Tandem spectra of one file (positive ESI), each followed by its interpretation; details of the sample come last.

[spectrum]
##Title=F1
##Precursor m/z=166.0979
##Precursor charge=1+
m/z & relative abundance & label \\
124.0870 & 100 & C6H10N3+ \\
107.0603 & 14 & C6H7N2+ \\
83.0599 & 10 & C4H7N2+ \\
148.0913 & 9 &  \\
125.0903 & 8 &  \\
108.0797 & 5 & C7H10N+ \\
84.0541 & 4 &  \\
126.0760 & 3 &  \\
79.0603 & 3 &  \\
72.0718 & 3 &  \\
Interpretation: Ion C8H12N3O+, likely [M+H]+ of C8H11N3O; structure open. Elutes at 31 s.
Structure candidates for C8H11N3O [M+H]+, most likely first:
N-(4,6-dimethylpyrimidin-2-yl)acetamide, CC(=O)Nc1nc(C)cc(C)n1, p=5%
N-(2,5-dimethylpyrimidin-4-yl)acetamide, CC(=O)Nc1nc(C)ncc1C (in silico), p=5%
something else, p=90%

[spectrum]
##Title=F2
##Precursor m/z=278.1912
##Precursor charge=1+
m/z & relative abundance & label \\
191.0862 & 100 & C15H11+ \\
218.1097 & 73 &  \\
233.1332 & 70 & C18H17+ \\
205.1019 & 65 & C16H13+ from *C=C1c2ccccc2CCc2ccccc21 \\
117.0702 & 50 & C9H9+ \\
155.0865 & 45 & C12H11+ \\
178.0782 & 36 &  \\
203.0871 & 35 &  \\
105.0704 & 32 & C8H9+ \\
179.0857 & 32 & C14H11+ \\
Interpretation: [M+H]+, C20H23N, CN(C)CCC=C1c2ccccc2CCc2ccccc21, Amitriptyline [level 2]. Elutes at 278 s.

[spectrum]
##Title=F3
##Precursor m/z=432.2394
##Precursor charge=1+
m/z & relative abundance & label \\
119.0858 & 100 & C9H11+ \\
135.0801 & 45 & C9H11O+ \\
120.0857 & 21 &  \\
107.0844 & 20 & C8H11+ \\
133.0653 & 19 & C9H9O+ \\
111.0422 & 15 & C6H7O2+ \\
129.0619 & 15 &  \\
136.0847 & 14 &  \\
281.1294 & 12 &  \\
91.0549 & 11 & C7H7+ \\
Interpretation: Composition C24H34NO6+; not identified further. Elutes at 352 s.

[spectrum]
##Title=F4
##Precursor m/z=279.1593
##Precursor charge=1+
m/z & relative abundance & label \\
149.0231 & 100 & C8H5O3+ \\
121.0272 & 14 & C7H5O2+ \\
150.0308 & 12 &  \\
125.0959 & 6 & C8H13O+ \\
117.0645 & 5 &  \\
173.0855 & 5 &  \\
101.0603 & 5 & C5H9O2+ \\
91.0547 & 5 & C7H7+ \\
94.0361 & 5 &  \\
137.0438 & 5 &  \\
Interpretation: Ion C16H23O4+, likely [M+H]+ of C16H22O4; structure open. Elutes at 421 s.
Structure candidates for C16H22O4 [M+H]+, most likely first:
Octyl hydrogen phthalate, CCCCCCCCOC(=O)c1ccccc1C(=O)O, p=7%
Diisobutyl phthalate, CC(C)COC(=O)c1ccccc1C(=O)OCC(C)C, p=5%
Dibutyl phthalate, CCCCOC(=O)c1ccccc1C(=O)OCCCC, p=3%
something else, p=85%

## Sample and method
Mass spectrometer: maXis
Run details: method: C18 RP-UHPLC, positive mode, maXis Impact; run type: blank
Project: Breast Milk metabolomics - Solvent Screen - take 2
